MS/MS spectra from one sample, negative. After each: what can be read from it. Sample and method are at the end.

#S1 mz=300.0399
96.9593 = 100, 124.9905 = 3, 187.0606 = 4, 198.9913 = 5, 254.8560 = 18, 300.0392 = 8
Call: Ion C8H14NO9S-, likely [M-H]- of C8H15NO9S; structure open. Collision energy 25.
Assigned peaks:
  300.0392 C8H14NO9S- (precursor)
  198.9913 C4H7O7S-
  96.9593 HO4S-
Chance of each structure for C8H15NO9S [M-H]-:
  N-Acetylglucosamine 6-sulfate, CC(=O)NC1C(O)OC(COS(=O)(=O)O)C(O)C1O, p=27%
  CC(=O)NC1C(O)OC(CO)C(OS(=O)(=O)O)C1O, p=14%
  N-acetyl-d-galactosamine 4-sulfate, CC(=O)NC(C=O)C(O)C(OS(=O)(=O)O)C(O)CO, p=11%
  CC(=O)NC(C=O)C(OS(=O)(=O)O)C(O)C(O)CO, p=7%
  N-Acetylgalactosamine 6-sulfate, CC(=O)NC(C=O)C(O)C(O)C(O)COS(=O)(=O)O, p=6%
  other, p=35%

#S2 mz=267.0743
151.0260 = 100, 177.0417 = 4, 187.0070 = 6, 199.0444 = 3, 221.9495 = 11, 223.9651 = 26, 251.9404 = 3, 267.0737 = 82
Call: Ion C10H11N4O5-, likely [M-H]- of C10H12N4O5; structure open. Collision energy 20.
Assigned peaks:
  267.0737 C10H11N4O5- (precursor)
  151.0260 C5H3N4O2-
Chance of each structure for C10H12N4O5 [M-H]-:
  O=c1[nH]c(=O)c2ncn(C3CC(O)C(CO)O3)c2[nH]1, p=16%
  xanthosine, O=c1nc(O)c2c(ncn2C2CC(O)C(CO)O2)[nH]1, p=4%
  other, p=80%

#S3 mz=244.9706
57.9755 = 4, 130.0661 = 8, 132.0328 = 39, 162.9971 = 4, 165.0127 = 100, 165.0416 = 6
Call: Ion C7H5N2O4S2-, likely [M-H]- of C7H6N2O4S2; structure open. Collision energy 40.
Assigned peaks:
  165.0127 C7H5N2OS- (loss of SO3)
  132.0328 C7H4N2O-•
  57.9755 CNS-

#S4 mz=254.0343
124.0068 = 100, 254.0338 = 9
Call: Ion C7H12NO7S-, likely [M-H]- of C7H13NO7S; structure open. Collision energy 30.
Assigned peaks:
  254.0338 C7H12NO7S- (precursor)
  124.0068 C2H6NO3S-
Chance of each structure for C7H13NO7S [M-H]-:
  O=C(O)CCC(O)C(=O)NCCS(=O)(=O)O (in silico), p=8%
  2-(2-sulfoethylamino)pentanedioic acid, O=C(O)CCC(NCCS(=O)(=O)O)C(=O)O, p=3%
  other, p=89%

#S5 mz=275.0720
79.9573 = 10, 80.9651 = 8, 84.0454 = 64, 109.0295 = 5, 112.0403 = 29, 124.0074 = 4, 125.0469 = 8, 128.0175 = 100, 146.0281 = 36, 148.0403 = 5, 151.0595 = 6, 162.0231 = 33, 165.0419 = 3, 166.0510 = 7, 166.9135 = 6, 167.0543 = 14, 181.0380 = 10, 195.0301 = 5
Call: Ion formula C10H15N2O5S-; adduct and structure open. Collision energy 40.
Assigned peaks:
  195.0301 C9H7O5- (loss of CH8N2S)
  167.0543 C9H11OS-
  166.0510 C8H8NO3-
  162.0231 C5H8NO3S-
  151.0595 C9H11S-
  148.0403 C8H6NO2-
  146.0281 C5H8NO2S-
  128.0175 C5H6NOS-
  112.0403 C5H6NO2-
  109.0295 C6H5O2-
  84.0454 C4H6NO-
  80.9651 HO3S-

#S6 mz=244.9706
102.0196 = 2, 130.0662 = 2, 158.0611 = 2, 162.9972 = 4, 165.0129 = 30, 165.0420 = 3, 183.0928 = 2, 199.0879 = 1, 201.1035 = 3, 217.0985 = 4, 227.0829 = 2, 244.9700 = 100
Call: Ion C7H5N2O4S2-, likely [M-H]- of C7H6N2O4S2; structure open. Collision energy 15.
Assigned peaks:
  244.9700 C7H5N2O4S2- (precursor)
  165.0129 C7H5N2OS- (loss of SO3)

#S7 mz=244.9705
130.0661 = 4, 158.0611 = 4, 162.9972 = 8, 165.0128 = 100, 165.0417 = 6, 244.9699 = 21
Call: Ion C7H5N2O4S2-, likely [M-H]- of C7H6N2O4S2; structure open. Collision energy 25.
Assigned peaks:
  244.9699 C7H5N2O4S2- (precursor)
  165.0128 C7H5N2OS- (loss of SO3)

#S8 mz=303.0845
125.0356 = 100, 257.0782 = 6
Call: Ion formula C11H15N2O8-; adduct and structure open. Collision energy 15.
Assigned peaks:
  257.0782 C10H13N2O6- (loss of CH2O2)
  125.0356 C5H5N2O2-

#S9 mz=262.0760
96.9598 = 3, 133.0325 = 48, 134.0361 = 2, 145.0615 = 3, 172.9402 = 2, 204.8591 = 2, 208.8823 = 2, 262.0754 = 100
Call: Ion C10H16NO5S-, likely [M-H]- of C10H17NO5S; structure open. Collision energy 10.
Assigned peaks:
  262.0754 C10H16NO5S- (precursor)
  133.0325 C5H9O2S-
  96.9598 HO4S-
Chance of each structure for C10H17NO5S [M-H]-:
  5-(2-acetamido-2-carboxyethyl)sulfanylpentanoic acid, CC(=O)NC(CSCCCCC(=O)O)C(=O)O, p=13%
  other, p=87%

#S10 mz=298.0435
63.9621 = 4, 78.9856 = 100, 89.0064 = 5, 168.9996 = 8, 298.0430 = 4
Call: Ion C9H16NO6S2-, likely [M-H]- of C9H17NO6S2; structure open. Collision energy 20.
Assigned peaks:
  298.0430 C9H16NO6S2- (precursor)
  168.9996 C4H9O3S2-
  89.0064 C3H5OS-
  78.9856 CH3O2S-

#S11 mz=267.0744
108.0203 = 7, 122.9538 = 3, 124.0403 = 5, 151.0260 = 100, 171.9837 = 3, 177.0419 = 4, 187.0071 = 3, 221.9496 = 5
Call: Ion C10H11N4O5-, likely [M-H]- of C10H12N4O5; structure open. Class: Purine nucleosides. Collision energy 40.
Assigned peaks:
  177.0419 C7H5N4O2- (loss of C3H6O3)
  151.0260 C5H3N4O2-
  124.0403 C6H6NO2-
  108.0203 C4H2N3O-
Chance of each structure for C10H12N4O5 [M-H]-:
  O=c1[nH]c(=O)c2ncn(C3CC(O)C(CO)O3)c2[nH]1, p=14%
  xanthosine, O=c1nc(O)c2c(ncn2C2CC(O)C(CO)O2)[nH]1, p=11%
  O=c1[nH]c2ncn(C3CC(O)C(CO)O3)c(=O)c2[nH]1, p=4%
  other, p=71%

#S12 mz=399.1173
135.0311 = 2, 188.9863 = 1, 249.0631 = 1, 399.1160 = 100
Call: Ion C15H19N4O9-, likely [M-H]- of C15H20N4O9; structure open. Collision energy 10.
Chance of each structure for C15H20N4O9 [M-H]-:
  O=c1[nH]cnc2c1ncn2C1OC(COC2OC(CO)C(O)C2O)C(O)C1O, p=8%
  Oc1ncnc2c1ncn2C1OC(COC2OCC(O)C(O)C2O)C(O)C1O (in silico), p=7%
  OCC1OC(OC2C(O)C(CO)OC2n2cnc3c(O)ncnc32)C(O)C1O (in silico), p=3%
  other, p=82%

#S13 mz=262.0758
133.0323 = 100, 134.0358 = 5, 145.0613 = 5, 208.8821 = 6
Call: Ion C10H16NO5S-, likely [M-H]- of C10H17NO5S; structure open. Collision energy 25.
Assigned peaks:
  133.0323 C5H9O2S-
Chance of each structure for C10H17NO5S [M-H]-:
  5-(2-acetamido-2-carboxyethyl)sulfanylpentanoic acid, CC(=O)NC(CSCCCCC(=O)O)C(=O)O, p=13%
  other, p=87%

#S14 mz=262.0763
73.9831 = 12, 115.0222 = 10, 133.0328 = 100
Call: Ion C10H16NO5S-, likely [M-H]- of C10H17NO5S; structure open. Collision energy 40.
Assigned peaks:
  133.0328 C5H9O2S-
  115.0222 C5H7OS-
Chance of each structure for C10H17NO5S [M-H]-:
  5-(2-acetamido-2-carboxyethyl)sulfanylpentanoic acid, CC(=O)NC(CSCCCCC(=O)O)C(=O)O, p=39%
  4-[(2R)-2-acetamido-2-carboxyethyl]sulfanylpentanoic acid, CC(=O)NC(CSC(C)CCC(=O)O)C(=O)O, p=4%
  other, p=57%

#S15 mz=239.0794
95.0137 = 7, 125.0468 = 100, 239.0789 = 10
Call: Ion C9H11N4O4-, likely [M-H]- of C9H12N4O4; structure open. Collision energy 15.
Assigned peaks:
  239.0789 C9H11N4O4- (precursor)
  125.0468 C4H5N4O-
  95.0137 C5H3O2-

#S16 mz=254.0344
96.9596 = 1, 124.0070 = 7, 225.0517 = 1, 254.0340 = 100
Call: Ion C7H12NO7S-, likely [M-H]- of C7H13NO7S; structure open. Collision energy 10.
Assigned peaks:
  254.0340 C7H12NO7S- (precursor)
  124.0070 C2H6NO3S-
  96.9596 HO4S-
Chance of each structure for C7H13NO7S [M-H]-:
  O=C(O)CCC(O)C(=O)NCCS(=O)(=O)O (in silico), p=8%
  2-(2-sulfoethylamino)pentanedioic acid, O=C(O)CCC(NCCS(=O)(=O)O)C(=O)O, p=3%
  other, p=89%

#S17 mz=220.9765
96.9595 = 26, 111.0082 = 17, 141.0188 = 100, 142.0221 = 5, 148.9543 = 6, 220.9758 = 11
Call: Ion C6H5O7S-, likely [M-H]- of C6H6O7S; structure open. Collision energy 25.
Assigned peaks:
  220.9758 C6H5O7S- (precursor)
  148.9543 C3HO5S- (loss of C3H4O2)
  141.0188 C6H5O4- (loss of SO3)
  111.0082 C5H3O3-
  96.9595 HO4S-

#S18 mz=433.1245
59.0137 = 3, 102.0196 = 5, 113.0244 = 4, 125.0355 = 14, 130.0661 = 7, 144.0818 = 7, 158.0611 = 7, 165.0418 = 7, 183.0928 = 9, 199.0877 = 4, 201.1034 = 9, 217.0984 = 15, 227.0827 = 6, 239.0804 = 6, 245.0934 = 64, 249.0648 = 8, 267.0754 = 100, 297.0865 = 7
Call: Ion formula C18H22N2NaO9-; adduct and structure open. Another ion of the same compound would help confirm this. Collision energy 40.
Assigned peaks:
  249.0648 C13H10N2NaO2-
  239.0804 C12H12N2NaO2-
  201.1034 C12H13N2O-
  199.0877 C12H11N2O-
  183.0928 C12H11N2-
  158.0611 C10H8NO-
  144.0818 C10H10N-
  130.0661 C9H8N-
  125.0355 C5H5N2O2-
  113.0244 C5H5O3-
  102.0196 C3H4NO3-

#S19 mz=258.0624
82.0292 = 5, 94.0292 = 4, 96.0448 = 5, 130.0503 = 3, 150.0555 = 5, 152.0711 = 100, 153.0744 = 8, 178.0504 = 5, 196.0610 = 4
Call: Ion C10H12NO7-, likely [M-H]- of C10H13NO7; structure open. Collision energy 30.
Assigned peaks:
  178.0504 C9H8NO3- (loss of CH4O4)
  152.0711 C8H10NO2-
  150.0555 C8H8NO2-
  96.0448 C5H6NO-
  94.0292 C5H4NO-
  82.0292 C4H4NO-

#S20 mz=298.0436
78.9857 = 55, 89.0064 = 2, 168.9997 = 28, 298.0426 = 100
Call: Ion C9H16NO6S2-, likely [M-H]- of C9H17NO6S2; structure open. Collision energy 10.
Assigned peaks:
  298.0426 C9H16NO6S2- (precursor)
  168.9997 C4H9O3S2-
  89.0064 C3H5OS-
  78.9857 CH3O2S-

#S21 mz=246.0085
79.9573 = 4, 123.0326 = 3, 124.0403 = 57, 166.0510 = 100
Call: Ion formula C8H8NO6S-; adduct and structure open. Collision energy 40.
Assigned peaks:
  166.0510 C8H8NO3- (loss of SO3)
  124.0403 C6H6NO2-

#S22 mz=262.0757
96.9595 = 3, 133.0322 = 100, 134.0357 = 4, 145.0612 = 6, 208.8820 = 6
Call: Ion C10H16NO5S-, likely [M-H]- of C10H17NO5S; structure open. Class: Carboxylic acids and derivatives. Collision energy 30.
Assigned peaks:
  133.0322 C5H9O2S-
Chance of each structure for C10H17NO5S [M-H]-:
  5-(2-acetamido-2-carboxyethyl)sulfanylpentanoic acid, CC(=O)NC(CSCCCCC(=O)O)C(=O)O, p=13%
  other, p=87%

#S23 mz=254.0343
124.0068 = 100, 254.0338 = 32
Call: Ion C7H12NO7S-, likely [M-H]- of C7H13NO7S; structure open. Collision energy 25.
Assigned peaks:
  254.0338 C7H12NO7S- (precursor)
  124.0068 C2H6NO3S-
Chance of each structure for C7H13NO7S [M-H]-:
  O=C(O)CCC(O)C(=O)NCCS(=O)(=O)O (in silico), p=8%
  2-(2-sulfoethylamino)pentanedioic acid, O=C(O)CCC(NCCS(=O)(=O)O)C(=O)O, p=3%
  other, p=89%

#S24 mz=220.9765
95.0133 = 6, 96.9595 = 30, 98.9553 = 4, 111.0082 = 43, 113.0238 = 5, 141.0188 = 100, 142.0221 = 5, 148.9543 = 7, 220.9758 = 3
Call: Ion C6H5O7S-, likely [M-H]- of C6H6O7S; structure open. Collision energy 30.
Assigned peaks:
  220.9758 C6H5O7S- (precursor)
  148.9543 C3HO5S- (loss of C3H4O2)
  141.0188 C6H5O4- (loss of SO3)
  113.0238 C5H5O3-
  111.0082 C5H3O3-
  96.9595 HO4S-
  95.0133 C5H3O2-

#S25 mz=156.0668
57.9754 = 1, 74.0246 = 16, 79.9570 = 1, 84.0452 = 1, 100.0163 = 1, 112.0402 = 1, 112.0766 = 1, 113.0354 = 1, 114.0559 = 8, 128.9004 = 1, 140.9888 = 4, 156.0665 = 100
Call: Ion C7H10NO3-, likely [M-H]- of C7H11NO3; structure open. Class: Carboxylic acids and derivatives. Collision energy 20.
Assigned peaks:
  156.0665 C7H10NO3- (precursor)
  114.0559 C5H8NO2- (loss of C2H2O)
  112.0766 C6H10NO- (loss of CO2)
  112.0402 C5H6NO2- (loss of C2H4O)
  74.0246 C2H4NO2- (loss of C5H6O)

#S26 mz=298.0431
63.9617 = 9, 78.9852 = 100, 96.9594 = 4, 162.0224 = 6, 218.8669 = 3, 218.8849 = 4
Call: Ion C9H16NO6S2-, likely [M-H]- of C9H17NO6S2; structure open. Collision energy 30.
Assigned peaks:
  162.0224 C5H8NO3S-
  96.9594 HO4S-
  78.9852 CH3O2S-
Chance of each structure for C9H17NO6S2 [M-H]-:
  CC(=O)NC(CSCCC(O)S(C)(=O)=O)C(=O)O (in silico), p=13%
  other, p=87%

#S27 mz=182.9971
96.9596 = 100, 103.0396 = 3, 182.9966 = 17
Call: Ion C4H7O6S-, likely [M-H]- of C4H8O6S; structure open. Collision energy 20.
Assigned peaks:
  182.9966 C4H7O6S- (precursor)
  96.9596 HO4S- (loss of C4H6O2)
Chance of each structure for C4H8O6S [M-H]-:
  sulfo butaneperoxoate, CCCC(=O)OOS(=O)(=O)O, p=7%
  4-(sulfooxy)butanoic acid, O=C(O)CCCOS(=O)(=O)O, p=4%
  other, p=89%

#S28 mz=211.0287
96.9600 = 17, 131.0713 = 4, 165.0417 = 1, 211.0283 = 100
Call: Ion C6H11O6S-, likely [M-H]- of C6H12O6S; structure open. Collision energy 15.
Assigned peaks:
  211.0283 C6H11O6S- (precursor)
  131.0713 C6H11O3- (loss of SO3)
  96.9600 HO4S-

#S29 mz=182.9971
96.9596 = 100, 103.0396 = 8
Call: Ion C4H7O6S-, likely [M-H]- of C4H8O6S; structure open. Collision energy 30.
Assigned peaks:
  103.0396 C4H7O3- (loss of SO3)
  96.9596 HO4S- (loss of C4H6O2)
Chance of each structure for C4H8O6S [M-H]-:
  sulfo butaneperoxoate, CCCC(=O)OOS(=O)(=O)O, p=7%
  4-(sulfooxy)butanoic acid, O=C(O)CCCOS(=O)(=O)O, p=4%
  other, p=89%

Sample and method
Source given for the study: Homo sapiens
Dataset: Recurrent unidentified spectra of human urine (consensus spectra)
